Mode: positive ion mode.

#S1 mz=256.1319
tall (50-100%): 105.0335 [C7H5O+ benzoyl] | medium (10-50%): 238.1212 [C16H16NO+] 163.0747 134.0959 [C9H12N+] 117.0697 [C9H9+] 91.0544 [C7H7+ benzyl/tropylium] | short (0-10%): 256.1333 [C16H18NO2+ (precursor)] 239.1053 [C16H15O2+] 122.0597 [C7H8NO+ from *NC(=O)c1ccccc1] 121.0653 106.0370
Annotation: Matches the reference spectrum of N-Benzoyl-L-phenylalaninol. Formula C16H17NO2, ion [M+H]+, structure O=C(NC(CO)Cc1ccccc1)c1ccccc1. Class: Benzenoids / Benzene and substituted derivatives. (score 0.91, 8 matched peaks). RT = 8.4 min

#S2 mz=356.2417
tall (50-100%): 285.1839 [C19H25O2+] | medium (10-50%): 307.0956 303.1943 [C19H27O3+] 286.1868 161.0958 [C11H13O+] 137.0593 [C8H9O2+] | short (0-10%): 323.0898 321.1121 304.1973 289.0839 279.1027 277.0852 261.0915 249.1849 [C16H25O2+] 243.1740 [C17H23O+] 225.1638 [C17H21+] 225.0523 223.1474 203.1068 177.0907 [C11H13O2+] 165.0546 [C9H9O3+] 161.0597 [C10H9O2+]
Annotation: The ion is C19H34NO5+. Class: Steroids and steroid derivatives. Estimated probability 0.93. RT = 8.4 min

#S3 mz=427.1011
tall (50-100%): 427.1012 [C22H19O9+ (precursor)] | medium (10-50%): 411.1046 399.1060 [C21H19O8+] 381.0949 [C21H17O7+] 329.0635 [C17H13O7+] 314.1008 311.0535 [C17H11O6+] 273.0750 [C15H13O5+] | short (0-10%): 409.0921 [C22H17O8+] 369.0963 [C20H17O7+] 367.0778 330.0695 315.1035 314.1356 313.1170 312.0583 301.0707 [C16H13O6+] 299.0912 [C17H15O5+] 285.0755 [C16H13O5+] 121.1007 91.0547 [C7H7+] 59.0497 [C3H7O+]
Annotation: The ion is C22H19O9+. Estimated probability 0.98. RT = 8.4 min

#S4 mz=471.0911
tall (50-100%): 413.0491 [C20H13O10+] 367.0431 [C19H11O8+] 361.0678 339.0477 [C18H11O7+] | medium (10-50%): 425.0869 [C22H17O9+] 417.0601 [C23H13O8+] 414.0551 411.0705 [C21H15O9+] 407.0750 [C22H15O8+] 395.0375 [C20H11O9+] 393.0589 [C21H13O8+] 389.0664 [C22H13O7+] 387.0723 [C19H15O9+] 383.0746 [C20H15O8+] 379.0816 [C21H15O7+] 369.0576 365.0656 [C20H13O7+] 351.0490 [C19H11O7+] 341.0638 [C18H13O7+] 337.0706 [C19H13O6+] | short (0-10%): 349.0332 323.0548 [C18H11O6+]
Annotation: Likely formula C23H18O11 ([M+H]+, ion C23H19O11+). Estimated probability 0.98. RT = 8.2 min

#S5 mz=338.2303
tall (50-100%): 285.1837 [C19H25O2+] 223.1473 [C17H19+] | medium (10-50%): 320.1833 320.1242 303.1958 [C19H27O3+] 302.1753 283.1692 271.1561 267.1735 [C19H23O+] 257.1888 [C18H25O+] 243.1727 [C17H23O+] 241.1580 [C17H21O+] 225.1631 [C17H21+] 224.1514 197.1324 109.1014 [C8H13+] 95.0858 [C7H11+] 85.0650 [C5H9O+] | short (0-10%): 286.1872 273.1838 [C18H25O2+] 169.1010 [C13H13+] 145.1007 [C11H13+]
Annotation: Likely formula C19H28O4 ([M+NH4]+, ion C19H32NO4+). Estimated probability 0.95. RT = 8.3 min

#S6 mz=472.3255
tall (50-100%): 275.2368 [C19H31O+] 257.2252 [C19H29+] 193.1585 [C13H21O+] 85.0287 [C4H5O2+] | medium (10-50%): 427.1747 360.1046 359.1221 275.1069 256.2141 255.2097 [C19H27+] 205.1592 [C14H21O+] 181.0490 [C9H9O4+] 175.1478 [C13H19+] 161.1321 [C12H17+] 149.1322 [C11H17+] 145.0492 [C6H9O4+] 135.1165 [C10H15+] 123.1168 [C9H15+] 109.1012 [C8H13+] 95.0857 [C7H11+] 81.0701 [C6H9+] | short (0-10%): 127.0387 [C6H7O3+]
Annotation: Likely formula C25H42O7 ([M+NH4]+, ion C25H46NO7+). Estimated probability 0.94. RT = 8.5 min

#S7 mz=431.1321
tall (50-100%): 395.1113 [C22H19O7+] | medium (10-50%): 396.1141 339.1206 [C20H19O5+] 318.0938 [C13H18O9+•] | short (0-10%): 367.1169 [C21H19O6+] 207.0649 [C11H11O4+]
Annotation: The ion is C22H23O9+. Estimated probability 0.90. RT = 8.4 min

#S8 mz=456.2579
tall (50-100%): 138.0545 [C7H8NO2+] | medium (10-50%): 204.0859 [C8H14NO5+] 186.0755 [C8H12NO4+] 168.0649 [C8H10NO3+] 144.0650 [C6H10NO3+] 126.0547 [C6H8NO2+] | short (0-10%): 139.0578 98.0603 [C5H8NO+] 96.0446 84.0447 [C4H6NO+]
Annotation: The ion is C23H38NO8+. Class: Organooxygen compounds. Estimated probability 0.99. RT = 8.3 min

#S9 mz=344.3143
tall (50-100%): 282.2780 [C18H36NO+] 88.0760 [C4H10NO+] 60.0450 [C2H6NO+] | medium (10-50%): 301.2919 300.2880 [C18H38NO2+] 285.0750 283.2819 270.2787 [C17H36NO+] 230.0806 | short (0-10%): 344.3148 [C20H42NO3+ (precursor)] 326.3050 [C20H40NO2+] 285.1837 283.2039 267.1373 264.2690 231.0640 121.1013 [C9H13+] 107.0856 [C8H11+] 98.9841 95.0857 [C7H11+] 83.0857 81.0703 [C6H9+]
Annotation: The ion is C20H42NO3+. Estimated probability 0.98. RT = 8.3 min.
Candidates for C20H41NO3 [M+H]+, with the chance of each: 4-(hydroxymethyl)-2-methyl-6-tetradecyl-1,3-oxazinan-5-ol, CCCCCCCCCCCCCCC1OC(C)NC(CO)C1O (0.39); something else (0.61)

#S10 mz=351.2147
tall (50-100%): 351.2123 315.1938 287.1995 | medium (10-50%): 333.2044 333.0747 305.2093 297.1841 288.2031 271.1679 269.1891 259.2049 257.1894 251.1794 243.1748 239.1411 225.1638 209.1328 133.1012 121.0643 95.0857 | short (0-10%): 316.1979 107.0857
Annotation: Unassigned. RT = 8.2 min

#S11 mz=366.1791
tall (50-100%): 321.1577 [C20H21N2O2+] 235.1432 [C13H19N2O2+] 176.1064 [C11H14NO+] | medium (10-50%): 366.1799 [C21H24N3O3+ (precursor)] 348.1691 [C21H22N3O2+] 338.1848 [C20H24N3O2+] 322.1607 310.1899 [C19H24N3O+] 303.1478 [C20H19N2O+] 298.1172 [C16H16N3O3+] 280.1070 [C16H14N3O2+] 167.0809 [C8H11N2O2+] 165.0651 [C8H9N2O2+] | short (0-10%): 320.1718 301.1786 297.1097 285.1839 281.1106 236.1470 223.1475 207.1491 [C12H19N2O+] 179.1540 [C11H19N2+]
Annotation: [M+H]+, C21H23N3O3, CC1(C)C2CC34CCCN3C(=O)C2(CC12Nc1ccccc1C2=O)NC4=O, Brevianamide A [level 2]. Class: Organoheterocyclic compounds > Azaspirodecane derivatives. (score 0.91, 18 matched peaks). RT = 8.2 min

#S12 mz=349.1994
tall (50-100%): 285.1834 [C19H25O2+] 225.1627 [C17H21+] 223.1474 [C17H19+] 155.1064 [C9H15O2+] | medium (10-50%): 349.1987 [C20H29O5+ (precursor)] 331.1902 [C20H27O4+] 313.1780 [C20H25O3+] 303.1948 [C19H27O3+] 289.1781 [C18H25O3+] 271.1689 [C18H23O2+] 269.1890 [C19H25O+] 267.1742 [C19H23O+] 251.1783 [C19H23+] 243.1735 [C17H23O+] 195.1382 [C12H19O2+] 149.1323 [C11H17+] 147.1160 [C11H15+] 133.1010 [C10H13+] 109.1013 [C8H13+] 95.0857 [C7H11+] 81.0702 [C6H9+] 67.0547 [C5H7+]
Annotation: Likely formula C20H28O5 ([M+H]+, ion C20H29O5+). Estimated probability 0.72. RT = 8.4 min

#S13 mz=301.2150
tall (50-100%): 301.2153 [C20H29O2+ (precursor)] 255.2095 [C19H27+] 124.0515 [C7H8O2+•] | medium (10-50%): 283.1685 283.0957 282.2777 269.0809 256.2135 241.1574 [C17H21O+] 205.1215 [C13H17O2+] 199.1473 [C15H19+] 177.0545 173.1318 [C13H17+] 159.1162 [C12H15+] 147.1159 [C11H15+] 145.1010 [C11H13+] 133.1007 [C10H13+] 123.0438 [C7H7O2+] 121.1007 [C9H13+] 109.1011 [C8H13+] 95.0858 [C7H11+] 95.0494 [C6H7O+]
Annotation: The ion is C20H29O2+. Estimated probability 1.00. RT = 8.4 min

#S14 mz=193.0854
tall (50-100%): 175.0746 [C11H11O2+] | medium (10-50%): 193.0851 [C11H13O3+ (precursor)] 147.0798 [C10H11O+] | short (0-10%): 176.0779
Annotation: Likely formula C11H12O3 ([M+H]+, ion C11H13O3+). Estimated probability 0.99. RT = 8.1 min.
Candidates for C11H12O3 [M+H]+, with the chance of each: 5-Methylmellein, Cc1ccc(O)c2c1CC(C)OC2=O (0.13); 8-methoxy-3-methyl-3,4-dihydro-1H-2-benzopyran-1-one, COc1cccc2c1C(=O)OC(C)C2 (0.13); 8-hydroxy-3,7-dimethyl-3,4-dihydroisochromen-1-one, Cc1ccc2c(c1O)C(=O)OC(C)C2 (0.05); 8-hydroxy-3,6-dimethyl-3,4-dihydroisochromen-1-one, Cc1cc(O)c2c(c1)CC(C)OC2=O (0.05); something else (0.64)

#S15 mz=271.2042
tall (50-100%): 271.2048 [C19H27O+ (precursor)] 253.1936 [C19H25+] | medium (10-50%): 227.1786 [C17H23+] 225.1627 [C17H21+] 211.1473 [C16H19+] 197.1319 [C15H17+] 171.1169 [C13H15+] 169.1010 [C13H13+] 159.1172 [C12H15+] 147.1161 [C11H15+] 145.1010 [C11H13+] 133.1012 [C10H13+] 109.1014 [C8H13+] 95.0858 [C7H11+] 81.0704 [C6H9+] | short (0-10%): 183.1169 [C14H15+] 183.0801 157.1014 [C12H13+] 157.0491 131.0852 [C10H11+] 121.1014 [C9H13+] 105.0700 [C8H9+]
Annotation: The ion is C19H27O+. Class: Steroids and steroid derivatives. Estimated probability 1.00. RT = 8.1 min

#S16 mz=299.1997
tall (50-100%): 299.2000 [C20H27O2+ (precursor)] 280.2621 253.1939 [C19H25+] | medium (10-50%): 281.2666 271.1688 [C18H23O2+] 250.2535 243.1382 [C16H19O2+] 239.1435 [C17H19O+] 225.1636 [C17H21+] 211.1478 [C16H19+] 209.1334 [C16H17+] 197.1320 [C15H17+] 159.1164 [C12H15+] 147.1169 [C11H15+] 145.1012 [C11H13+] 109.1013 [C8H13+] 107.0856 [C8H11+] 95.0858 [C7H11+] 93.0701 [C7H9+] 81.0701 [C6H9+] 69.0704 [C5H9+] 67.0546 [C5H7+]
Annotation: The ion is C20H27O2+. Estimated probability 1.00. RT = 8.1 min.
Candidates for C20H28O3 [M+H-H2O]+, with the chance of each: CC(C)(O)c1ccc2c(c1)CCC1C(C)(C(=O)O)CCCC21C (0.17); CC(C)c1ccc2c(c1)C(O)CC1C(C)(C(=O)O)CCCC21C (0.06); something else (0.77)

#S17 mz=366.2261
tall (50-100%): 285.1835 [C19H25O2+] 223.1472 [C17H19+] | medium (10-50%): 331.1879 286.1863 271.1672 267.1735 [C19H23O+] 225.1627 [C17H21+] 224.1509 | short (0-10%): 331.0810 313.1786 [C20H25O3+] 303.1926 302.1830 269.1524 [C18H21O2+] 253.1586 [C18H21O+] 235.1453 226.1669 203.1057 145.1008 95.0856 81.0699
Annotation: The ion is C20H32NO5+. Estimated probability 0.96. RT = 8.4 min

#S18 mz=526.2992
tall (50-100%): 315.1937 [C20H27O3+] 297.1834 | medium (10-50%): 333.2054 [C20H29O4+] 316.1982 303.1952 [C19H27O3+] 298.1862 287.1993 [C19H27O2+] 285.1837 [C19H25O2+] 279.1742 [C20H23O+] 269.1888 [C19H25O+] 251.1794 [C19H23+] 241.1950 [C18H25+] 143.1061 [C8H15O2+] 125.0959 [C8H13O+] | short (0-10%): 257.1902 [C18H25O+] 253.1939 [C19H25+] 211.1473 [C16H19+] 197.1319 [C15H17+] 145.1007 [C11H13+] 107.0854 [C8H11+] 95.0856 [C7H11+] 81.0701 [C6H9+]
Annotation: Likely formula C27H40O9 ([M+NH4]+, ion C27H44NO9+). Estimated probability 0.94. RT = 8.3 min

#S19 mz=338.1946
tall (50-100%): 338.1943 [C18H28NO5+ (precursor)] 320.1836 [C18H26NO4+] 302.1734 [C18H24NO3+] 271.1554 [C17H21NO2+•] | medium (10-50%): 321.1892 303.1968 285.1836 273.2197 273.1849 267.1741 261.1844 [C17H25O2+] 256.1320 [C16H18NO2+] 255.1730 243.1741 [C17H23O+] 242.1169 [C15H16NO2+] 241.1583 [C17H21O+] 225.1633 [C17H21+] 223.1470 [C17H19+] 213.1634 [C16H21+] 199.1472 [C15H19+] 187.0743 109.1011 [C8H13+]
Annotation: Likely formula C18H27NO5 ([M+H]+, ion C18H28NO5+). Estimated probability 0.80. RT = 8.1 min

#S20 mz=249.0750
tall (50-100%): 249.0750 [C13H13O5+ (precursor)] 231.0646 [C13H11O4+] | medium (10-50%): 207.0641 [C11H11O4+] 161.0954 [C11H13O+] 118.0775 [C9H10+•] | short (0-10%): 234.0517 232.0680 216.0419 203.0693 [C12H11O3+] 160.1244 114.0911
Annotation: Likely formula C13H12O5 ([M+H]+, ion C13H13O5+). Estimated probability 0.99. RT = 8.3 min

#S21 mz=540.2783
tall (50-100%): 315.1941 [C20H27O3+] 297.1839 [C20H25O2+] 269.1891 [C19H25O+] | medium (10-50%): 298.1872 287.1997 [C19H27O2+] 279.1745 [C20H23O+] 257.1530 [C17H21O2+] 255.1370 [C17H19O2+] 253.1943 [C19H25+] 251.1786 [C19H23+] 243.2103 [C18H27+] 241.1948 [C18H25+] 211.1478 [C16H19+] 197.1317 [C15H17+] 171.1168 [C13H15+] 159.1161 [C12H15+] 145.1009 [C11H13+] 95.0857 [C7H11+] 81.0703 [C6H9+] | short (0-10%): 316.1988 271.2057 [C19H27O+] 109.1013 [C8H13+]
Annotation: Likely formula C27H38O10 ([M+NH4]+, ion C27H42NO10+). Estimated probability 0.95. RT = 8.3 min

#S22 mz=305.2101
tall (50-100%): 111.1167 [C8H15+] 69.0704 [C5H9+] | medium (10-50%): 287.1957 286.2179 269.1903 [C19H25O+] 227.1795 [C17H23+] 225.1628 [C17H21+] 145.1006 [C11H13+] 121.0643 [C8H9O+] 112.1202 75.0264 | short (0-10%): 305.2060 287.2259 251.1790 [C19H23+] 241.1943 107.0855 [C8H11+] 95.0856 [C7H11+] 93.0702 93.0365 85.0650 [C5H9O+] 81.0701 [C6H9+] 70.0737
Annotation: The ion is C19H29O3+. Estimated probability 1.00. RT = 8.4 min

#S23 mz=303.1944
tall (50-100%): 111.1169 [C8H15+] 69.0704 [C5H9+] | medium (10-50%): 303.1931 [C19H27O3+ (precursor)] 286.2191 285.1835 [C19H25O2+] 267.1741 [C19H23O+] 225.1635 [C17H21+] 223.1465 137.0595 [C8H9O2+] 85.0651 [C5H9O+] | short (0-10%): 243.1750 [C17H23O+] 239.1407 197.1327 [C15H17+] 171.1161 [C13H15+] 169.1007 [C13H13+] 157.1007 [C12H13+] 145.1009 [C11H13+] 109.1009 [C8H13+] 107.0858 [C8H11+] 95.0860 [C7H11+] 81.0702 [C6H9+] 75.0266
Annotation: The ion is C19H27O3+. Estimated probability 1.00. RT = 8.3 min

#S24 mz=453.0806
tall (50-100%): 407.0737 [C22H15O8+] | medium (10-50%): 453.0793 [C23H17O10+ (precursor)] 413.0472 411.0703 [C21H15O9+] 409.0906 [C22H17O8+] 408.0738 379.0793 [C21H15O7+] 365.0634 [C20H13O7+] | short (0-10%): 414.0562 395.0396 [C20H11O9+] 393.0587 [C21H13O8+] 369.0597 [C19H13O8+] 351.0489 337.0720 [C19H13O6+] 322.1039
Annotation: Likely formula C23H16O10 ([M+H]+, ion C23H17O10+). Estimated probability 0.93. RT = 8.4 min

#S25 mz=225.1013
tall (50-100%): 132.0440 [C8H6NO+] | medium (10-50%): 225.1013 [C14H13N2O+ (precursor)] 106.0651 [C7H8N+] | short (0-10%): 180.1738 150.0261 149.0230 133.0474
Annotation: The ion is C14H13N2O+. Estimated probability 0.99. RT = 8.4 min

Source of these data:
Listed for the study as a whole: Bacteria, Fungi
Mass spectrometer: Q Exactive Plus
Material: building material coupon swab
Setting: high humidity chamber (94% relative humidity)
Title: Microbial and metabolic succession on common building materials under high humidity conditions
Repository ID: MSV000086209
